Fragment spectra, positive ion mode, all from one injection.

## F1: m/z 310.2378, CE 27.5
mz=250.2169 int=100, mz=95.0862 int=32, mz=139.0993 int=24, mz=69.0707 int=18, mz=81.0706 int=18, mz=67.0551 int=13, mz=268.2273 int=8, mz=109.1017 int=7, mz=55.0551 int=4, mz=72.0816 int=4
Composition C18H32NO3+; not identified further. (p = 0.99).

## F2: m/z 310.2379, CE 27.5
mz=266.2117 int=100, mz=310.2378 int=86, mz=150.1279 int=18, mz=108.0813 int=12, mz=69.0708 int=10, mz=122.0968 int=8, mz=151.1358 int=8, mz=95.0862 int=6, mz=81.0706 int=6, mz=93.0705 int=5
Composition C18H32NO3+; not identified further. (p = 0.93).

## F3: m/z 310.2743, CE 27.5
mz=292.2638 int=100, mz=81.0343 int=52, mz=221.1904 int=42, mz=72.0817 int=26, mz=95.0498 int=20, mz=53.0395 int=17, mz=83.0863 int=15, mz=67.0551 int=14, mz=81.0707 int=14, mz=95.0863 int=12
Composition C19H36NO2+; not identified further. (p = 1.00).

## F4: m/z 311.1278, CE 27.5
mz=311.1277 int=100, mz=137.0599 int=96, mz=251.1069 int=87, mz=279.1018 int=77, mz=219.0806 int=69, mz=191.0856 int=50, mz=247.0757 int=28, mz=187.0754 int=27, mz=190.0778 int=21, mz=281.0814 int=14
Composition C19H19O4+; not identified further. (p = 1.00).

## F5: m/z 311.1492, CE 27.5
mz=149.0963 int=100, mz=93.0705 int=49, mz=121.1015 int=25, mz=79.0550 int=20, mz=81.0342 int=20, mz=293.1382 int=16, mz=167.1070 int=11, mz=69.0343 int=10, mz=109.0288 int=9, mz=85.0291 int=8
Composition C16H23O6+; not identified further. (p = 1.00).
Structure candidates for C16H26O8 [M+H-2H2O]+, most likely first: 0.09 CC(C)(O)C1CC=C(C(=O)OCC(O)C(O)C(O)C(O)C=O)CC1; 0.05 Eucalmaidin a, CC(C)(O)C1CC=C(C(=O)OCC2OC(O)C(O)C(O)C2O)CC1; 0.86 not listed

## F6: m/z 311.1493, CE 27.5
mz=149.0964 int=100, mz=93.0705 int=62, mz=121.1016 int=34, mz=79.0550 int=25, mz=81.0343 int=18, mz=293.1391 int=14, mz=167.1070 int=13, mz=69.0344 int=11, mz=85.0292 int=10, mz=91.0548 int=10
Composition C16H23O6+; not identified further. (p = 1.00).
Structure candidates for C16H26O8 [M+H-2H2O]+, most likely first: 0.09 CC(C)(O)C1CC=C(C(=O)OCC(O)C(O)C(O)C(O)C=O)CC1; 0.05 Eucalmaidin a, CC(C)(O)C1CC=C(C(=O)OCC2OC(O)C(O)C(O)C2O)CC1; 0.86 not listed

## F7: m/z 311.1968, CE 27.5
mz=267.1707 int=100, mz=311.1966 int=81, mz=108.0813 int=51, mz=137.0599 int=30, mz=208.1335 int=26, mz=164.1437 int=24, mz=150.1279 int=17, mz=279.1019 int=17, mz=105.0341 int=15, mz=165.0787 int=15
Best ion formula, uncertain: C16H27N2O4+. (p = 0.81).

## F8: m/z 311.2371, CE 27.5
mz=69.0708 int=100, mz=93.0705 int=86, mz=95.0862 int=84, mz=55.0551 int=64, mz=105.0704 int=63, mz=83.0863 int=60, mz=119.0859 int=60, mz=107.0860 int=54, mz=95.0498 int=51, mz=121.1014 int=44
Composition C22H31O+; not identified further. (p = 0.99).
Structure candidates, most likely first: 0.07 Desogestrel, C#CC1(O)CCC2C3CCC4=CCCCC4C3C(=C)CC21CC as [M+H]+; 0.07 CC(C=CC=C(C)C1=CC2=C(C)CCCC2(C)CCC1)=CC=O as [M+H]+; 0.06 CC(C=CC=C(C)C1=CC2=C(CCC1)CCCC2(C)C)=CC=O as [M+H]+; 0.04 CC12Cc3cocc3CC1CCC1C2CCC2(C)C1CCC2(C)O as [M+H-H2O]+; 0.76 not listed

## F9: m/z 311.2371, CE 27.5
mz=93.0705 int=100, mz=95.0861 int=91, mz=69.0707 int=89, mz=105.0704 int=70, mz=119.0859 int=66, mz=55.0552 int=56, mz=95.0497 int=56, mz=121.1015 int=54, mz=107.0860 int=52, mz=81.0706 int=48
Composition C22H31O+; not identified further. (p = 0.99).
Structure candidates, most likely first: 0.07 Desogestrel, C#CC1(O)CCC2C3CCC4=CCCCC4C3C(=C)CC21CC as [M+H]+; 0.07 CC(C=CC=C(C)C1=CC2=C(C)CCCC2(C)CCC1)=CC=O as [M+H]+; 0.06 CC(C=CC=C(C)C1=CC2=C(CCC1)CCCC2(C)C)=CC=O as [M+H]+; 0.04 CC12Cc3cocc3CC1CCC1C2CCC2(C)C1CCC2(C)O as [M+H-H2O]+; 0.76 not listed

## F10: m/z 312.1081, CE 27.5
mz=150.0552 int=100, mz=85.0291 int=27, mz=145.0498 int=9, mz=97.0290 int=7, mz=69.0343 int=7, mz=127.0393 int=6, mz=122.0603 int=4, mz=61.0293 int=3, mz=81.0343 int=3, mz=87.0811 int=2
Likely formula C14H17NO7 ([M+H]+, ion C14H18NO7+). (p = 0.86).

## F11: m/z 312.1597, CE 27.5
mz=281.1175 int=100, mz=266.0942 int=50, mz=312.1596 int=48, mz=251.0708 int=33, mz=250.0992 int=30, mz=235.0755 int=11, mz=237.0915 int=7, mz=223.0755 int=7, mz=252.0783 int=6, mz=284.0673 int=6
Composition C19H22NO3+; not identified further. (p = 1.00).

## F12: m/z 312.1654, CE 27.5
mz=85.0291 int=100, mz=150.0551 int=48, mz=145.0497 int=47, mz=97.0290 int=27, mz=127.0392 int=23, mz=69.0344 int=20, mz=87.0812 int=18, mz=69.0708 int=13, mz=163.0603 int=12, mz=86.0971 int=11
Composition C12H26NO8+; not identified further. (p = 0.99).

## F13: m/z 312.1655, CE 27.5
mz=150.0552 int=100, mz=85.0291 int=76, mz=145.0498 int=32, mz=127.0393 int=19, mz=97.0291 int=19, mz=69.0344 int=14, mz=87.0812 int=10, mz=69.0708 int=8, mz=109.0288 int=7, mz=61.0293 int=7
Composition C12H26NO8+; not identified further. (p = 0.99).

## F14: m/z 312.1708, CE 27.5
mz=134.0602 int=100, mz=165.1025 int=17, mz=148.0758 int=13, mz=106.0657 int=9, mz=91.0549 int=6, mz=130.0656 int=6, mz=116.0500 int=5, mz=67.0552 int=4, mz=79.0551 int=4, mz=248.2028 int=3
Composition C18H22N3O2+; not identified further. (p = 0.94).

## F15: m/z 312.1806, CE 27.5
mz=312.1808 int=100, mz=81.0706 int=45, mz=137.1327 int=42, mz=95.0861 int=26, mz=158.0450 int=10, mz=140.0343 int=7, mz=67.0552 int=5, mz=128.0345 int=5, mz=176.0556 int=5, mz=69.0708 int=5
Likely formula C16H25NO5 ([M+H]+, ion C16H26NO5+). (p = 0.73).

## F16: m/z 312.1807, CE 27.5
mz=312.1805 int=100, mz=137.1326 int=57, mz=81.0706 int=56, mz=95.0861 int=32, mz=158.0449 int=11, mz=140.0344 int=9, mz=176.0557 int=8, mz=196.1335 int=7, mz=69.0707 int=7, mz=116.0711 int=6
Likely formula C16H25NO5 ([M+H]+, ion C16H26NO5+). (p = 0.72).

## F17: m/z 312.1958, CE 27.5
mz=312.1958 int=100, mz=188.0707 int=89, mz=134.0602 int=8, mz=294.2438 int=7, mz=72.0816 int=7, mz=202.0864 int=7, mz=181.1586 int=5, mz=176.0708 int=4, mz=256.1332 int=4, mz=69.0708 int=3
Likely formula C20H25NO2 ([M+H]+, ion C20H26NO2+). Likely class: Quinolines and derivatives. (p = 0.93).
Structure candidates for C20H25NO2 [M+H]+, most likely first: 0.07 CC1CCC2C(C1)c1c(c3ccccc3n(C)c1=O)OC2(C)C; 0.06 CC(C)=CCCC(C)=CCc1c(O)c2ccccc2n(C)c1=O; 0.87 not listed

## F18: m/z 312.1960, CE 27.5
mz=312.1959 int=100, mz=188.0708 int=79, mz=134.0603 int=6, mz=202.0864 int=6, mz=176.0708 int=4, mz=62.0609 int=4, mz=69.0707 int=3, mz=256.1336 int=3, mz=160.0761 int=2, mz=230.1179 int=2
Likely formula C20H25NO2 ([M+H]+, ion C20H26NO2+). Likely class: Quinolines and derivatives. (p = 0.94).
Structure candidates for C20H25NO2 [M+H]+, most likely first: 0.07 CC1CCC2C(C1)c1c(c3ccccc3n(C)c1=O)OC2(C)C; 0.06 CC(C)=CCCC(C)=CCc1c(O)c2ccccc2n(C)c1=O; 0.87 not listed

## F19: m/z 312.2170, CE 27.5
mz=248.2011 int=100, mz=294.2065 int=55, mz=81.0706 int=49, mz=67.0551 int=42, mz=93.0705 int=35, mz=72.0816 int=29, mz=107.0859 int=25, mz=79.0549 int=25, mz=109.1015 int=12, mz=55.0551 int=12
Likely formula C17H29NO4 ([M+H]+, ion C17H30NO4+). (p = 0.92).

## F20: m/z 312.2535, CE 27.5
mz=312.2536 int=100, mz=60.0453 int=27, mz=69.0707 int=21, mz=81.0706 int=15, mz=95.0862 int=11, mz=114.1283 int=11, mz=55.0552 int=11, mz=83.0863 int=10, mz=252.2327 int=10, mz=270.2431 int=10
Composition C18H34NO3+; not identified further. (p = 0.99).

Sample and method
Organism listed for the study: Zanthoxylum armatum
Instrument: Q Exactive
Study: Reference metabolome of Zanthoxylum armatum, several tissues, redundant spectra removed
